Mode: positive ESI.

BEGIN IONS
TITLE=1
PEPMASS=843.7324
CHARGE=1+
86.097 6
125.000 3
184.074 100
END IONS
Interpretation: Lipid: SM 44:1;O2 (C49H99N2O6P, [M+H]+). It comes off at 13.2 min.
Fragment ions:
  184.074 C5H15NO4P+
  86.097 C5H12N+

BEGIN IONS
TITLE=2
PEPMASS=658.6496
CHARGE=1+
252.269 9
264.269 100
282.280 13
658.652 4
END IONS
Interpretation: ceramide; Cer 18:1;O2/26:1; C44H85NO3; [M+H-H2O]+. Double-bond positions are not determined. It comes off at 13.2 min.
Fragment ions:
  658.652 C44H84NO2+ precursor
  282.280 C18H36NO+
  264.269 C18H34N+
  252.269 C17H34N+

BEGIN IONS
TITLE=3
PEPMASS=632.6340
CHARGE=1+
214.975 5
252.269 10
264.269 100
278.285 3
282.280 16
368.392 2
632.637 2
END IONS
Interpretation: ceramide; Cer 18:1;O2/24:0; C42H83NO3; [M+H-H2O]+. Double-bond positions are not determined. It comes off at 13.3 min.
Fragment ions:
  632.637 C42H82NO2+ precursor
  282.280 C18H36NO+
  264.269 C18H34N+
  252.269 C17H34N+

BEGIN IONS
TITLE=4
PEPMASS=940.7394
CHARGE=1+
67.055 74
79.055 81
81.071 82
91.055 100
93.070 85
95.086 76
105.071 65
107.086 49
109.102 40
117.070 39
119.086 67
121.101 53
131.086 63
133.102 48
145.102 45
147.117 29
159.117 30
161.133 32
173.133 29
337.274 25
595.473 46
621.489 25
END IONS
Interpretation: Ion formula probably C61H98NO6+. It comes off at 13.3 min.
Fragment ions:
  621.489 C41H65O4+
  595.473 C39H63O4+
  173.133 C13H17+
  161.133 C12H17+
  159.117 C12H15+
  147.117 C11H15+
  145.102 C11H13+
  133.102 C10H13+
  131.086 C10H11+
  121.101 C9H13+
  119.086 C9H11+
  117.070 C9H9+
  109.102 C8H13+
  107.086 C8H11+
  105.071 C8H9+
  95.086 C7H11+
  93.070 C7H9+
  91.055 C7H7+
  81.071 C6H9+
  79.055 C6H7+
  67.055 C5H7+

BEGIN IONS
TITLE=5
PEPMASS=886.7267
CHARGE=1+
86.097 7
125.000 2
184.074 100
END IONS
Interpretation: Lipid PC 43:1 (C51H100NO8P, [M+H]+); chains and positions are not fixed. It comes off at 13.3 min.
Fragment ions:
  184.074 C5H15NO4P+
  86.097 C5H12N+

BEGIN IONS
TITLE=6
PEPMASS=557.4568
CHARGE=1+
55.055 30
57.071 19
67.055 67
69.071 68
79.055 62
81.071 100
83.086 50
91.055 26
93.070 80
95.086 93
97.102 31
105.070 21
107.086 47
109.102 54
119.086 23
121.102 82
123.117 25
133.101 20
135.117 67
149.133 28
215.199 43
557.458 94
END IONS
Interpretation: The ion is C36H61O4+. It comes off at 13.3 min.
Fragment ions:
  557.458 C36H61O4+ precursor
  149.133 C11H17+
  135.117 C10H15+
  133.101 C10H13+
  123.117 C9H15+
  121.102 C9H13+
  119.086 C9H11+
  109.102 C8H13+
  107.086 C8H11+
  105.070 C8H9+
  97.102 C7H13+
  95.086 C7H11+
  93.070 C7H9+
  91.055 C7H7+
  83.086 C6H11+
  81.071 C6H9+
  79.055 C6H7+
  69.071 C5H9+
  67.055 C5H7+
  57.071 C4H9+
  55.055 C4H7+

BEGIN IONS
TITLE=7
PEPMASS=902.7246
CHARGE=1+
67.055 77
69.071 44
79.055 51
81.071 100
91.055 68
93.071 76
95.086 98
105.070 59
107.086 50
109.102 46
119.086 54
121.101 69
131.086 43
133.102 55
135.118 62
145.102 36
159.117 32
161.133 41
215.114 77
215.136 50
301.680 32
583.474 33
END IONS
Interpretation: Level 4: C58H92O6 | [M+NH4]+. It comes off at 13.3 min.
Fragment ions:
  583.474 C38H63O4+
  161.133 C12H17+
  159.117 C12H15+
  145.102 C11H13+
  135.118 C10H15+
  133.102 C10H13+
  131.086 C10H11+
  121.101 C9H13+
  119.086 C9H11+
  109.102 C8H13+
  107.086 C8H11+
  105.070 C8H9+
  95.086 C7H11+
  93.071 C7H9+
  91.055 C7H7+
  81.071 C6H9+
  79.055 C6H7+
  69.071 C5H9+
  67.055 C5H7+

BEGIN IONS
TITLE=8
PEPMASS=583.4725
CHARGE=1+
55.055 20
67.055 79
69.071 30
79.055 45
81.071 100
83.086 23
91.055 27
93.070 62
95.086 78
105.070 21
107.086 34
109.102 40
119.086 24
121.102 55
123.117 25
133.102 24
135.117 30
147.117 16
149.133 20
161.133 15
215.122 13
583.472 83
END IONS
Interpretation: The ion is C38H63O4+. Likely class: Glycerolipids. It comes off at 13.3 min.
Fragment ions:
  583.472 C38H63O4+ precursor
  161.133 C12H17+
  149.133 C11H17+
  147.117 C11H15+
  135.117 C10H15+
  133.102 C10H13+
  123.117 C9H15+
  121.102 C9H13+
  119.086 C9H11+
  109.102 C8H13+
  107.086 C8H11+
  105.070 C8H9+
  95.086 C7H11+
  93.070 C7H9+
  91.055 C7H7+
  83.086 C6H11+
  81.071 C6H9+
  79.055 C6H7+
  69.071 C5H9+
  67.055 C5H7+
  55.055 C4H7+

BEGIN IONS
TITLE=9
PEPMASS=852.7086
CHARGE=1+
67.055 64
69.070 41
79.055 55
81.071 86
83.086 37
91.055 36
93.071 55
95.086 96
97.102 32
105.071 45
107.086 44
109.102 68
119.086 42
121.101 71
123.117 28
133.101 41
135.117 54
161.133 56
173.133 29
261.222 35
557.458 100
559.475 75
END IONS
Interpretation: Likely formula C54H90O6 ([M+NH4]+, ion C54H94NO6+). It comes off at 13.3 min.
Fragment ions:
  559.475 C36H63O4+
  557.458 C36H61O4+
  261.222 C18H29O+
  173.133 C13H17+
  161.133 C12H17+
  135.117 C10H15+
  133.101 C10H13+
  123.117 C9H15+
  121.101 C9H13+
  119.086 C9H11+
  109.102 C8H13+
  107.086 C8H11+
  105.071 C8H9+
  97.102 C7H13+
  95.086 C7H11+
  93.071 C7H9+
  91.055 C7H7+
  83.086 C6H11+
  81.071 C6H9+
  79.055 C6H7+
  69.070 C5H9+
  67.055 C5H7+

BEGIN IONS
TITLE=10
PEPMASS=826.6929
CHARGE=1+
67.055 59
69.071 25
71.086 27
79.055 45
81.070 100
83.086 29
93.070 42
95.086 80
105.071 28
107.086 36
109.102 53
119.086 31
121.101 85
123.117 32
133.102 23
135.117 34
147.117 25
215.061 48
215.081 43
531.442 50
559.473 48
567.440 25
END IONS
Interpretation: The ion is C52H92NO6+. Likely class: Glycerolipids. It comes off at 13.3 min.
Fragment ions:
  559.473 C36H63O4+
  531.442 C34H59O4+
  215.081 C9H13NO5+•
  147.117 C11H15+
  135.117 C10H15+
  133.102 C10H13+
  123.117 C9H15+
  121.101 C9H13+
  119.086 C9H11+
  109.102 C8H13+
  107.086 C8H11+
  105.071 C8H9+
  95.086 C7H11+
  93.070 C7H9+
  83.086 C6H11+
  81.070 C6H9+
  79.055 C6H7+
  71.086 C5H11+
  69.071 C5H9+
  67.055 C5H7+

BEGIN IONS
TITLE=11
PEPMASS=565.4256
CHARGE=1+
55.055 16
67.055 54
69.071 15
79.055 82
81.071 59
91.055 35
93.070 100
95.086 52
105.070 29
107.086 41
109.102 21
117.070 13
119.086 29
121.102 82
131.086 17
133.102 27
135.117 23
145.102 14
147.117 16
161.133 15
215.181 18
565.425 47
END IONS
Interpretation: The ion is C35H58NaO4+. This ion alone may not settle the call. It comes off at 13.3 min.
Fragment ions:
  565.425 C35H58NaO4+ precursor
  215.181 C16H23+
  161.133 C12H17+
  147.117 C11H15+
  145.102 C11H13+
  135.117 C10H15+
  133.102 C10H13+
  131.086 C10H11+
  121.102 C9H13+
  119.086 C9H11+
  117.070 C9H9+
  109.102 C8H13+
  107.086 C8H11+
  105.070 C8H9+
  95.086 C7H11+
  93.070 C7H9+
  91.055 C7H7+
  81.071 C6H9+
  79.055 C6H7+
  69.071 C5H9+
  67.055 C5H7+
  55.055 C4H7+

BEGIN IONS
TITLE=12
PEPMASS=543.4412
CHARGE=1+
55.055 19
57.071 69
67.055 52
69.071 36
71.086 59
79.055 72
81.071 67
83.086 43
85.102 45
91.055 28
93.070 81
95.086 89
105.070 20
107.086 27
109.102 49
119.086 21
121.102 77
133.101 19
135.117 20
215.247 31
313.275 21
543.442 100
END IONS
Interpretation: The ion is C35H59O4+. It comes off at 13.3 min.
Fragment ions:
  543.442 C35H59O4+ precursor
  313.275 C19H37O3+
  135.117 C10H15+
  133.101 C10H13+
  121.102 C9H13+
  119.086 C9H11+
  109.102 C8H13+
  107.086 C8H11+
  105.070 C8H9+
  95.086 C7H11+
  93.070 C7H9+
  91.055 C7H7+
  85.102 C6H13+
  83.086 C6H11+
  81.071 C6H9+
  79.055 C6H7+
  71.086 C5H11+
  69.071 C5H9+
  67.055 C5H7+
  57.071 C4H9+
  55.055 C4H7+

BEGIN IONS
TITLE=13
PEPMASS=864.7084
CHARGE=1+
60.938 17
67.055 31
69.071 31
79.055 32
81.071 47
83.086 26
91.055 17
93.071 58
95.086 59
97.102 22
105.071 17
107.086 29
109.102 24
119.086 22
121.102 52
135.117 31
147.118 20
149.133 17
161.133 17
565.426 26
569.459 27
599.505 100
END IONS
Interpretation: Level 3: TG 52:8 | C55H90O6 | [M+NH4]+. It comes off at 13.4 min.
Fragment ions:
  599.505 C39H67O4+
  569.459 C37H61O4+
  565.426 C37H57O4+
  161.133 C12H17+
  149.133 C11H17+
  147.118 C11H15+
  135.117 C10H15+
  121.102 C9H13+
  119.086 C9H11+
  109.102 C8H13+
  107.086 C8H11+
  105.071 C8H9+
  97.102 C7H13+
  95.086 C7H11+
  93.071 C7H9+
  91.055 C7H7+
  83.086 C6H11+
  81.071 C6H9+
  79.055 C6H7+
  69.071 C5H9+
  67.055 C5H7+

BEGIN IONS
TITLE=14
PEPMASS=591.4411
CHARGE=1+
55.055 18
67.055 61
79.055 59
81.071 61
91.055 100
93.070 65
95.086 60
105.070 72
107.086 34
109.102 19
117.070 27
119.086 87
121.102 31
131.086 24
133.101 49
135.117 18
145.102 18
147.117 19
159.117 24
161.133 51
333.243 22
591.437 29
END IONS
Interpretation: The ion is C37H60NaO4+. This ion alone may not settle the call. It comes off at 13.4 min.
Fragment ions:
  591.437 C37H60NaO4+ precursor
  333.243 C21H33O3+
  161.133 C12H17+
  159.117 C12H15+
  147.117 C11H15+
  145.102 C11H13+
  135.117 C10H15+
  133.101 C10H13+
  131.086 C10H11+
  121.102 C9H13+
  119.086 C9H11+
  117.070 C9H9+
  109.102 C8H13+
  107.086 C8H11+
  105.070 C8H9+
  95.086 C7H11+
  93.070 C7H9+
  91.055 C7H7+
  81.071 C6H9+
  79.055 C6H7+
  67.055 C5H7+
  55.055 C4H7+

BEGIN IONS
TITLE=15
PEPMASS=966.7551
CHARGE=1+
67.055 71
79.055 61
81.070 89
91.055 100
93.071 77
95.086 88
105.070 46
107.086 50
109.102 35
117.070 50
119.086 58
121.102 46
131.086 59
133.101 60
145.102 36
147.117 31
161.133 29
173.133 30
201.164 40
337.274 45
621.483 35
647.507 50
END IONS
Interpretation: Likely formula C63H96O6 ([M+NH4]+, ion C63H100NO6+). It comes off at 13.4 min.
Fragment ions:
  647.507 C43H67O4+
  201.164 C15H21+
  173.133 C13H17+
  161.133 C12H17+
  147.117 C11H15+
  145.102 C11H13+
  133.101 C10H13+
  131.086 C10H11+
  121.102 C9H13+
  119.086 C9H11+
  117.070 C9H9+
  109.102 C8H13+
  107.086 C8H11+
  105.070 C8H9+
  95.086 C7H11+
  93.071 C7H9+
  91.055 C7H7+
  81.070 C6H9+
  79.055 C6H7+
  67.055 C5H7+

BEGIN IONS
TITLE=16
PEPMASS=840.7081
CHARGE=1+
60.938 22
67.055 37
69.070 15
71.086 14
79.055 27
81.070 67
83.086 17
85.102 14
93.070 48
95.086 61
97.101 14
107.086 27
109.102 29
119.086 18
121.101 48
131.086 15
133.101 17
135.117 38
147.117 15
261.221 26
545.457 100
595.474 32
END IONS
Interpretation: [M+NH4]+ of TG 50:6, C53H90O6 (rule-based lipid annotation). Sum composition; the individual chains are not resolved. It comes off at 13.5 min.
Fragment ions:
  595.474 C39H63O4+
  545.457 C35H61O4+
  147.117 C11H15+
  135.117 C10H15+
  133.101 C10H13+
  131.086 C10H11+
  121.101 C9H13+
  119.086 C9H11+
  109.102 C8H13+
  107.086 C8H11+
  97.101 C7H13+
  95.086 C7H11+
  93.070 C7H9+
  85.102 C6H13+
  83.086 C6H11+
  81.070 C6H9+
  79.055 C6H7+
  71.086 C5H11+
  69.070 C5H9+
  67.055 C5H7+

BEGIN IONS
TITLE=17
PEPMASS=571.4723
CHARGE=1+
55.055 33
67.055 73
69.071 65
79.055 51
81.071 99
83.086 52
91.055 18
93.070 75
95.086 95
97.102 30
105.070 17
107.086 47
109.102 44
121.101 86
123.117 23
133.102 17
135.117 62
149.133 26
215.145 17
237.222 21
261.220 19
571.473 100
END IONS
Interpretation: The ion is C37H63O4+. It comes off at 13.5 min.
Fragment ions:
  571.473 C37H63O4+ precursor
  237.222 C16H29O+
  215.145 C15H19O+
  149.133 C11H17+
  135.117 C10H15+
  133.102 C10H13+
  123.117 C9H15+
  121.101 C9H13+
  109.102 C8H13+
  107.086 C8H11+
  105.070 C8H9+
  97.102 C7H13+
  95.086 C7H11+
  93.070 C7H9+
  91.055 C7H7+
  83.086 C6H11+
  81.071 C6H9+
  79.055 C6H7+
  69.071 C5H9+
  67.055 C5H7+
  55.055 C4H7+

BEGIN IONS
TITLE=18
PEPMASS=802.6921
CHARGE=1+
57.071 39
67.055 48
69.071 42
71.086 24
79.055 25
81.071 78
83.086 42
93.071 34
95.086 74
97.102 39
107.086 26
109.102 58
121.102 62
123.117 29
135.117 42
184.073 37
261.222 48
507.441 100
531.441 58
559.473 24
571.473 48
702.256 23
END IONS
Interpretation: triacylglycerol; TG 47:4; C50H88O6; [M+NH4]+. It comes off at 13.5 min.
Fragment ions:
  571.473 C37H63O4+
  559.473 C36H63O4+
  507.441 C32H59O4+
  261.222 C18H29O+
  135.117 C10H15+
  123.117 C9H15+
  121.102 C9H13+
  109.102 C8H13+
  107.086 C8H11+
  97.102 C7H13+
  95.086 C7H11+
  93.071 C7H9+
  83.086 C6H11+
  81.071 C6H9+
  79.055 C6H7+
  71.086 C5H11+
  69.071 C5H9+
  67.055 C5H7+
  57.071 C4H9+

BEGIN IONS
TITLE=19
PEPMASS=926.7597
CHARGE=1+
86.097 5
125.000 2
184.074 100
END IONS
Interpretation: Lipid PC 46:2 (C54H104NO8P, [M+H]+); chains and positions are not fixed. It comes off at 13.5 min.
Fragment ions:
  184.074 C5H15NO4P+
  86.097 C5H12N+

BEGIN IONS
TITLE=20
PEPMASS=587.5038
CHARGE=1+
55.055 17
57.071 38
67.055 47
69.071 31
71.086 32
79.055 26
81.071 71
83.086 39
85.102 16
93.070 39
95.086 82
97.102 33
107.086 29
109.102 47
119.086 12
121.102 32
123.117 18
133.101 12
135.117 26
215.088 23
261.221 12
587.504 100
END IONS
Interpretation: Ion formula probably C38H67O4+. It comes off at 13.5 min.
Fragment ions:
  587.504 C38H67O4+ precursor
  135.117 C10H15+
  133.101 C10H13+
  123.117 C9H15+
  121.102 C9H13+
  119.086 C9H11+
  109.102 C8H13+
  107.086 C8H11+
  97.102 C7H13+
  95.086 C7H11+
  93.070 C7H9+
  85.102 C6H13+
  83.086 C6H11+
  81.071 C6H9+
  79.055 C6H7+
  71.086 C5H11+
  69.071 C5H9+
  67.055 C5H7+
  57.071 C4H9+
  55.055 C4H7+

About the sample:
Source: Danio rerio
Mass spectrometer: Thermo Q Exactive HF-X Orbitrap
Genotype: wild type
Method: reversed phase C18, positive/negative switching, lipidomics
Time: 4 weeks
Material: muscle
Sample: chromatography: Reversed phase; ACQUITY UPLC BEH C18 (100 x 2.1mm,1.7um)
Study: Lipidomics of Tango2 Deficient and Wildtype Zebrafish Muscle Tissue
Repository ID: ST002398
